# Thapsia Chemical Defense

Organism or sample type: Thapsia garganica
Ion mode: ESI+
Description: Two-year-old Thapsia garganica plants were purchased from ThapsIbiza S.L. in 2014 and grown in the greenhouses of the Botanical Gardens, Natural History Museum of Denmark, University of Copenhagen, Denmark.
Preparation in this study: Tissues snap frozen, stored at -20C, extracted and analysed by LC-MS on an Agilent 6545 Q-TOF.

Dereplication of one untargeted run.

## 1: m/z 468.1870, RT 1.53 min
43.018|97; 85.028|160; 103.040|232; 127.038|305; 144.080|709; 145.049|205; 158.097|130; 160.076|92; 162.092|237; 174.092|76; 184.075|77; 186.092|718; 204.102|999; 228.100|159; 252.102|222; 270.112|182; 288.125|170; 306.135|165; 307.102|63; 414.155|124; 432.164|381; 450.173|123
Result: C22H30NO10+; most likely C22H29NO10 as [M+H]+. No structure assigned. (p = 0.97).
Chance of each structure for C22H29NO10 [M+H]+: CC(O)(CC(=O)O)CC(=O)OCC1OC(OCCc2c[nH]c3ccccc23)C(O)C(O)C1O (in silico): 0.11; other: 0.89
Peak assignments: 450.173 C22H28NO9+; 432.164 C22H26NO8+; 414.155 C22H24NO7+; 307.102 C12H19O9+; 270.112 C16H16NO3+; 252.102 C16H14NO2+; 228.100 C14H14NO2+; 204.102 C12H14NO2+; 184.075 C12H10NO+; 174.092 C11H12NO+; 162.092 C10H12NO+; 160.076 C10H10NO+; 158.097 C11H12N+; 145.049 C6H9O4+; 144.080 C10H10N+; 127.038 C6H7O3+; 103.040 C4H7O3+; 85.028 C4H5O2+; 43.018 C2H3O+

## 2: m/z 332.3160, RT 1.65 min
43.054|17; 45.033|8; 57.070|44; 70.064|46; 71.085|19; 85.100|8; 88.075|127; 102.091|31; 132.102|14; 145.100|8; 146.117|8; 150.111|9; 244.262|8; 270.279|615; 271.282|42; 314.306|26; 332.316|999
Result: Ion formula C19H42NO3+; adduct and structure open. (p = 0.99).
Peak assignments: 332.316 precursor; 314.306 C19H40NO2+; 270.279 C17H36NO+; 102.091 C5H12NO+; 88.075 C4H10NO+; 70.064 C4H8N+; 57.070 C4H9+

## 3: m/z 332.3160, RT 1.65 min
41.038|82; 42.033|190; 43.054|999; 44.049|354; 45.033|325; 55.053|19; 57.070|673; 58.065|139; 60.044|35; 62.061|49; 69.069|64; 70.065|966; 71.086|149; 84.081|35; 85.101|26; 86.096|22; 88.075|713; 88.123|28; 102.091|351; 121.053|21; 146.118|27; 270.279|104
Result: Ion formula C19H42NO3+; adduct and structure open. (p = 1.00).
Chance of each structure: tris(2-hydroxyethyl)-tridecylazanium, CCCCCCCCCCCCC[N+](CCO)(CCO)CCO as [M]+: 0.30; 2-[3-dodecoxypropyl(2-hydroxyethyl)amino]ethanol, CCCCCCCCCCCCOCCCN(CCO)CCO as [M+H]+: 0.08; other: 0.62
Peak assignments: 270.279 C17H36NO+; 102.091 C5H12NO+; 88.075 C4H10NO+; 71.086 C5H11+; 70.065 C4H8N+; 69.069 C5H9+; 62.061 C2H8NO+; 58.065 C3H8N+; 57.070 C4H9+; 45.033 C2H5O+; 44.049 C2H6N+; 43.054 C3H7+; 42.033 C2H4N+; 41.038 C3H5+

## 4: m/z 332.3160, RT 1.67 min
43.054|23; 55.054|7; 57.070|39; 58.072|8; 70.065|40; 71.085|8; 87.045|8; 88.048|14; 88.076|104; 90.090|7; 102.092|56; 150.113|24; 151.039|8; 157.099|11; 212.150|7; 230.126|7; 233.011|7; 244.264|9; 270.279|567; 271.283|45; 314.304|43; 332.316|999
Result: Ion formula C19H42NO3+; adduct and structure open. Likely class: Organonitrogen compounds. (p = 0.99).
Peak assignments: 332.316 precursor; 314.304 C19H40NO2+; 270.279 C17H36NO+; 150.113 C6H16NO3+; 102.092 C5H12NO+; 88.076 C4H10NO+; 70.065 C4H8N+; 57.070 C4H9+; 43.054 C3H7+

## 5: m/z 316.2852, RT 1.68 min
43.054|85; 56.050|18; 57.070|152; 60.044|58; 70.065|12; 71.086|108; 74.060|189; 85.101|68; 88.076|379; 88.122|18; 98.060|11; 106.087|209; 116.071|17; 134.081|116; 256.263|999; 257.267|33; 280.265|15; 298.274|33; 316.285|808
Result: C18H38NO3+; most likely C18H37NO3 as [M+H]+. No structure assigned. (p = 0.73).
Peak assignments: 316.285 precursor; 256.263 C16H34NO+; 134.081 C5H12NO3+; 106.087 C4H12NO2+; 88.076 C4H10NO+; 85.101 C6H13+; 74.060 C3H8NO+; 71.086 C5H11+; 60.044 C2H6NO+; 57.070 C4H9+; 43.054 C3H7+

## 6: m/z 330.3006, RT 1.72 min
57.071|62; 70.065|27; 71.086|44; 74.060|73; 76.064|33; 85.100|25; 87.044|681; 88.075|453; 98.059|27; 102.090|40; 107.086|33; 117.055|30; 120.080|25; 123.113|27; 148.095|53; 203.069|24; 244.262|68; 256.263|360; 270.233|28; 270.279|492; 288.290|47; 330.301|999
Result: Ion formula C19H40NO3+; adduct and structure open. (p = 0.98).
Chance of each structure for C19H39NO3 [M+H]+: CCCCCCCCCCCCCN(CCO)CCOC(C)=O (in silico): 0.14; other: 0.86
Peak assignments: 330.301 precursor; 288.290 C17H38NO2+; 270.279 C17H36NO+; 256.263 C16H34NO+; 244.262 C15H34NO+; 117.055 C5H9O3+; 107.086 C8H11+; 102.090 C5H12NO+; 88.075 C4H10NO+; 87.044 C4H7O2+; 74.060 C3H8NO+; 57.071 C4H9+

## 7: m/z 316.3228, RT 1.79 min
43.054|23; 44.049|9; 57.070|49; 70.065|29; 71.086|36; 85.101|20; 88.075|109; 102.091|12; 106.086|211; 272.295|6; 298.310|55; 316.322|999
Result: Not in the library, but it fragments like Lauryldiethanolamine (CCCCCCCCCCCCN(CCO)CCO) offset by +42.0470 = +C3H6. Likely C19H41NO2, observed as [M+H]+. Most simply C3H6 more (longer chain), position undetermined. The scaffold is a hypothesis.
Peak assignments: 316.322 precursor; 298.310 C19H40NO+; 272.295 C17H38NO+; 106.086 C4H12NO2+; 102.091 C5H12NO+; 88.075 C4H10NO+; 85.101 C6H13+; 71.086 C5H11+; 70.065 C4H8N+; 57.070 C4H9+

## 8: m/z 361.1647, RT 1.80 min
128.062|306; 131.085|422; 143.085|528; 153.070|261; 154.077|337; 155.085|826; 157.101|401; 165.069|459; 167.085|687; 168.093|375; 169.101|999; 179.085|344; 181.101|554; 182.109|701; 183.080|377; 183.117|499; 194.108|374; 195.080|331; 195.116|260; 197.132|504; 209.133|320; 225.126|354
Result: Ion formula C20H25O6+; adduct and structure open. (p = 1.00).
Peak assignments: 225.126 C16H17O+; 209.133 C16H17+; 197.132 C15H17+; 195.116 C15H15+; 195.080 C14H11O+; 194.108 C15H14+•; 183.117 C14H15+; 183.080 C13H11O+; 182.109 C14H14+•; 181.101 C14H13+; 179.085 C14H11+; 169.101 C13H13+; 168.093 C13H12+•; 167.085 C13H11+; 165.069 C13H9+; 157.101 C12H13+; 155.085 C12H11+; 154.077 C12H10+•; 153.070 C12H9+; 143.085 C11H11+; 131.085 C10H11+; 128.062 C10H8+•

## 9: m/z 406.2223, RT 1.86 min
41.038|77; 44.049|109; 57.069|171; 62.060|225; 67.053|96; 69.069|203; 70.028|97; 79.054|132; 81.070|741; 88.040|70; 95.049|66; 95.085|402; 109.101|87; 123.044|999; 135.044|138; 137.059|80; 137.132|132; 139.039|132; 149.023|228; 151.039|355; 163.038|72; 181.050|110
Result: C22H32NO6+; most likely C22H31NO6 as [M+H]+. No structure assigned. (p = 0.94).
Peak assignments: 181.050 C9H9O4+; 163.038 C9H7O3+; 151.039 C8H7O3+; 149.023 C8H5O3+; 139.039 C7H7O3+; 137.132 C10H17+; 137.059 C8H9O2+; 135.044 C8H7O2+; 123.044 C7H7O2+; 109.101 C8H13+; 95.085 C7H11+; 95.049 C6H7O+; 88.040 C3H6NO2+; 81.070 C6H9+; 79.054 C6H7+; 70.028 C3H4NO+; 69.069 C5H9+; 67.053 C5H7+; 62.060 C2H8NO+; 57.069 C4H9+; 44.049 C2H6N+; 41.038 C3H5+

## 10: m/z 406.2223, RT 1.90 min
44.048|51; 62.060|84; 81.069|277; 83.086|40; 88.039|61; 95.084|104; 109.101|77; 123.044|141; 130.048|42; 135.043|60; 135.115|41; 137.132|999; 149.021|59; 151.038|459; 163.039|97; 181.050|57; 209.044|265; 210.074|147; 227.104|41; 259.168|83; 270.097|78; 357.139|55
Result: Ion formula C22H32NO6+; adduct and structure open. (p = 0.99).
Peak assignments: 270.097 C12H16NO6+; 259.168 C17H23O2+; 209.044 C10H9O5+; 181.050 C9H9O4+; 163.039 C9H7O3+; 151.038 C8H7O3+; 137.132 C10H17+; 123.044 C7H7O2+; 109.101 C8H13+; 88.039 C3H6NO2+; 81.069 C6H9+; 62.060 C2H8NO+

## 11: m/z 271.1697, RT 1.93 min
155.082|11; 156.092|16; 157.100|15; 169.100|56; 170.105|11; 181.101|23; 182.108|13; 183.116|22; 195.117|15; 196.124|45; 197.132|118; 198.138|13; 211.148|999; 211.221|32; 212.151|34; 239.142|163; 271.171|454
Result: Ion formula probably C18H23O2+. (p = 0.66).
Peak assignments: 271.171 precursor; 239.142 C17H19O+; 211.148 C16H19+; 197.132 C15H17+; 169.100 C13H13+

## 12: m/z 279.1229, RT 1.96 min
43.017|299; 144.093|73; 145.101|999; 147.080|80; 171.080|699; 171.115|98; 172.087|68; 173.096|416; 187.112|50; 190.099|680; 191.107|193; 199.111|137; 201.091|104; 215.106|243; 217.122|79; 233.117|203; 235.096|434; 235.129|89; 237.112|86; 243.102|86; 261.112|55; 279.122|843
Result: Ion formula C15H19O5+; adduct and structure open. (p = 0.99).
Peak assignments: 279.122 precursor; 261.112 C15H17O4+; 243.102 C15H15O3+; 237.112 C13H17O4+; 235.096 C13H15O4+; 233.117 C14H17O3+; 217.122 C14H17O2+; 215.106 C14H15O2+; 201.091 C13H13O2+; 199.111 C14H15O+; 191.107 C12H15O2+; 190.099 C12H14O2+•; 187.112 C13H15O+; 173.096 C12H13O+; 171.080 C12H11O+; 147.080 C10H11O+; 145.101 C11H13+; 43.017 C2H3O+

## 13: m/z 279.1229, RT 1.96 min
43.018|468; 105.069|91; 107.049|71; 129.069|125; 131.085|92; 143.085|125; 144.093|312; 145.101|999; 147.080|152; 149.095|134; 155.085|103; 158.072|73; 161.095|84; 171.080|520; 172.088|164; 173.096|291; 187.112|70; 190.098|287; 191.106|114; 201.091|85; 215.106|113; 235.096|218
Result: Ion formula C15H19O5+; adduct and structure open. (p = 0.99).
Peak assignments: 235.096 C13H15O4+; 215.106 C14H15O2+; 201.091 C13H13O2+; 191.106 C12H15O2+; 190.098 C12H14O2+•; 187.112 C13H15O+; 173.096 C12H13O+; 172.088 C12H12O+•; 171.080 C12H11O+; 161.095 C11H13O+; 155.085 C12H11+; 149.095 C10H13O+; 147.080 C10H11O+; 145.101 C11H13+; 144.093 C11H12+•; 143.085 C11H11+; 131.085 C10H11+; 129.069 C10H9+; 107.049 C7H7O+; 105.069 C8H9+; 43.018 C2H3O+

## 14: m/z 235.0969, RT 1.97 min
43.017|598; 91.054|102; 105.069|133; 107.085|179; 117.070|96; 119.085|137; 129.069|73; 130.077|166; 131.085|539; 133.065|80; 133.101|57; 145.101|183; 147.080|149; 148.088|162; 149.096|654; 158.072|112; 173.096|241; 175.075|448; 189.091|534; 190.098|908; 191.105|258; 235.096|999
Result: Ion formula C13H15O4+; adduct and structure open. (p = 1.00).
Peak assignments: 235.096 precursor; 191.105 C12H15O2+; 190.098 C12H14O2+•; 189.091 C12H13O2+; 175.075 C11H11O2+; 173.096 C12H13O+; 158.072 C11H10O+•; 149.096 C10H13O+; 148.088 C10H12O+•; 147.080 C10H11O+; 145.101 C11H13+; 133.101 C10H13+; 133.065 C9H9O+; 131.085 C10H11+; 130.077 C10H10+•; 129.069 C10H9+; 119.085 C9H11+; 117.070 C9H9+; 107.085 C8H11+; 105.069 C8H9+; 91.054 C7H7+; 43.017 C2H3O+

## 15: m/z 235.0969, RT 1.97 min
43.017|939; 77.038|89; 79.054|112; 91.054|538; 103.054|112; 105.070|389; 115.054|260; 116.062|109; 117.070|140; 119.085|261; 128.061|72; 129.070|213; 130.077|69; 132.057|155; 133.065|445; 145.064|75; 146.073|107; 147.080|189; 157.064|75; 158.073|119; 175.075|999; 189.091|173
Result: Level 3: related to the [M+H]+ ion of 7,8-dihydroxy-3,5,7-trimethyl-8H-isochromen-6-one, CC1=CC2=C(C)C(=O)C(C)(O)C(O)C2=CO1, with +C (+12.0000 Da). Formula C13H14O4, [M+H]+. The formula is firmer than the structure. Possibly an in-source product of 12.
Peak assignments: 189.091 C12H13O2+; 175.075 C11H11O2+; 157.064 C11H9O+; 147.080 C10H11O+; 146.073 C10H10O+•; 145.064 C10H9O+; 133.065 C9H9O+; 132.057 C9H8O+•; 129.070 C10H9+; 119.085 C9H11+; 117.070 C9H9+; 116.062 C9H8+•; 115.054 C9H7+; 105.070 C8H9+; 103.054 C8H7+; 91.054 C7H7+; 79.054 C6H7+; 77.038 C6H5+; 43.017 C2H3O+

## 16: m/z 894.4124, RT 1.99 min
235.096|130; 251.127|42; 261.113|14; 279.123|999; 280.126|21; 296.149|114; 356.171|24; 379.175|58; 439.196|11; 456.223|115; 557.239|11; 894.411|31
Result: Unknown.

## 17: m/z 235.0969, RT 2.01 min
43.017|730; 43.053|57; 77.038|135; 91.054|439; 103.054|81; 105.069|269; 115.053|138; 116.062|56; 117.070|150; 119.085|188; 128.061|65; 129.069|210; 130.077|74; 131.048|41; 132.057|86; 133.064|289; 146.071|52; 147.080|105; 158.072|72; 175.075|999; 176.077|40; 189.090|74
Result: Ion formula C13H15O4+; adduct and structure open. (p = 1.00).
Peak assignments: 189.090 C12H13O2+; 175.075 C11H11O2+; 147.080 C10H11O+; 133.064 C9H9O+; 131.048 C9H7O+; 129.069 C10H9+; 119.085 C9H11+; 117.070 C9H9+; 115.053 C9H7+; 105.069 C8H9+; 103.054 C8H7+; 91.054 C7H7+; 77.038 C6H5+; 43.017 C2H3O+

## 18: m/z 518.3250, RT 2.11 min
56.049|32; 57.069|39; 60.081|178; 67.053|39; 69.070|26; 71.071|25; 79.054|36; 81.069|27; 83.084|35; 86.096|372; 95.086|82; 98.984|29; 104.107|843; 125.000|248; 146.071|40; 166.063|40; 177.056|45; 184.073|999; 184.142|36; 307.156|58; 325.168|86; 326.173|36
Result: lysophosphatidylcholine; LPC 18:3; C26H48NO7P; [M+H]+.
Peak assignments: 184.073 C5H15NO4P+; 125.000 C2H6O4P+; 104.107 C5H14NO+; 95.086 C7H11+; 86.096 C5H12N+; 60.081 C3H10N+

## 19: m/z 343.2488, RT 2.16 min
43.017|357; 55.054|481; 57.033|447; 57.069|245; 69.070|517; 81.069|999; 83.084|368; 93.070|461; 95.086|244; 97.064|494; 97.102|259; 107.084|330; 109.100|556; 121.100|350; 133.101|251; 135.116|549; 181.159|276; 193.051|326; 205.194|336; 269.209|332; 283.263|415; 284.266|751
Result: Ion formula C19H35O5+; adduct and structure open. (p = 0.98).
Peak assignments: 269.209 C16H29O3+; 205.194 C15H25+; 181.159 C12H21O+; 135.116 C10H15+; 133.101 C10H13+; 121.100 C9H13+; 109.100 C8H13+; 97.102 C7H13+; 97.064 C6H9O+; 95.086 C7H11+; 93.070 C7H9+; 81.069 C6H9+; 69.070 C5H9+; 57.069 C4H9+; 57.033 C3H5O+; 55.054 C4H7+; 43.017 C2H3O+

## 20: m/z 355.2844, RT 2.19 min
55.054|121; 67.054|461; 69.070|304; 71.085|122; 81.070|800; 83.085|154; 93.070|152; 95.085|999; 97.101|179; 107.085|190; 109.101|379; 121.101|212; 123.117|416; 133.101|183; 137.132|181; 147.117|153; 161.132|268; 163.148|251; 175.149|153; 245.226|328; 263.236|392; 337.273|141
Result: Tentative: MG 18:2 (C21H38O4, [M+H]+).
Peak assignments: 337.273 C21H37O3+; 263.236 C18H31O+; 245.226 C18H29+; 175.149 C13H19+; 163.148 C12H19+; 161.132 C12H17+; 147.117 C11H15+; 137.132 C10H17+; 133.101 C10H13+; 123.117 C9H15+; 121.101 C9H13+; 109.101 C8H13+; 107.085 C8H11+; 97.101 C7H13+; 95.085 C7H11+; 93.070 C7H9+; 83.085 C6H11+; 81.070 C6H9+

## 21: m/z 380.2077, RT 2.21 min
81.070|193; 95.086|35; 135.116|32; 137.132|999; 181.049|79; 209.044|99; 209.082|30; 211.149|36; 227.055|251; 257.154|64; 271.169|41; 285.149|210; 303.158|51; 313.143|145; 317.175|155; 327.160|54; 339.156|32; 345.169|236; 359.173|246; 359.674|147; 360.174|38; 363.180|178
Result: Ion formula C20H30NO6+; adduct and structure open. (p = 0.99).
Peak assignments: 363.180 C20H27O6+; 345.169 C20H25O5+; 317.175 C19H25O4+; 313.143 C19H21O4+; 303.158 C18H23O4+; 285.149 C18H21O3+; 271.169 C18H23O2+; 257.154 C17H21O2+; 227.055 C10H11O6+; 209.044 C10H9O5+; 181.049 C9H9O4+; 137.132 C10H17+; 81.070 C6H9+

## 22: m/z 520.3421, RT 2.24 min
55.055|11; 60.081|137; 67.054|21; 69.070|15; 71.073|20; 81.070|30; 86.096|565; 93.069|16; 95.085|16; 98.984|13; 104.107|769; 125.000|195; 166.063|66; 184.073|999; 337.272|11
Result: lysophosphatidylcholine; LPC 18:2; C26H50NO7P; [M+H]+.
Peak assignments: 184.073 C5H15NO4P+; 166.063 C5H13NO3P+; 125.000 C2H6O4P+; 104.107 C5H14NO+; 86.096 C5H12N+; 60.081 C3H10N+

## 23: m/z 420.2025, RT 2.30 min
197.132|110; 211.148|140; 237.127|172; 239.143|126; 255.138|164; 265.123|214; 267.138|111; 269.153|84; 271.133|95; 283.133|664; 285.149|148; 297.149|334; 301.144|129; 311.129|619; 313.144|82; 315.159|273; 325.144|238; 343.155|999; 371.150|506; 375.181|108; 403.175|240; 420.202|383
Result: C22H30NO7+; most likely C22H26O7 as [M+NH4]+. No structure assigned. (p = 0.96).
Chance of each structure for C22H26O7 [M+NH4]+: C=C1CC23CC1CCC2C12OC(=O)C(C)(C4OC4C1OC(C)=O)C2C3C(=O)OC: 0.08; C=CC1(C)CCC2C(C)(COC(C)=O)C3C=C4C=C(OC)OC(=O)C1C42OC3=O: 0.07; other: 0.85
Peak assignments: 420.202 precursor; 403.175 C22H27O7+; 375.181 C21H27O6+; 371.150 C21H23O6+; 343.155 C20H23O5+; 325.144 C20H21O4+; 315.159 C19H23O4+; 313.144 C19H21O4+; 311.129 C19H19O4+; 301.144 C18H21O4+; 297.149 C19H21O3+; 285.149 C18H21O3+; 283.133 C18H19O3+; 271.133 C17H19O3+; 269.153 C18H21O2+; 267.138 C18H19O2+; 255.138 C17H19O2+; 239.143 C17H19O+; 237.127 C17H17O+; 211.148 C16H19+; 197.132 C15H17+

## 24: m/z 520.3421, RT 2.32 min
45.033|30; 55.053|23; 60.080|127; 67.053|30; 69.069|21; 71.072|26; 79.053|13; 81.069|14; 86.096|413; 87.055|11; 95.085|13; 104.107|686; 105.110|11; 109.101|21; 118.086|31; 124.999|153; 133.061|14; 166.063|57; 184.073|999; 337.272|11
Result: LPC 18:2, C26H50NO7P, [M+H]+; lysophosphatidylcholine by its class-specific fragments.
Peak assignments: 184.073 C5H15NO4P+; 166.063 C5H13NO3P+; 124.999 C2H6O4P+; 104.107 C5H14NO+; 86.096 C5H12N+; 60.080 C3H10N+

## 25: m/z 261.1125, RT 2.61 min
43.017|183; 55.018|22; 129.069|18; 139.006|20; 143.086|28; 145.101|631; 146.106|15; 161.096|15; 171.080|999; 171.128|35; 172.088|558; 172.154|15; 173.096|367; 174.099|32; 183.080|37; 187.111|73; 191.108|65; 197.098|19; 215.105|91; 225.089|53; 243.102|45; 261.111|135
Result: Ion formula C15H17O4+; adduct and structure open. Possibly formed in the source. (p = 1.00).
Peak assignments: 261.111 precursor; 215.105 C14H15O2+; 187.111 C13H15O+; 173.096 C12H13O+; 172.088 C12H12O+•; 171.080 C12H11O+; 145.101 C11H13+; 43.017 C2H3O+
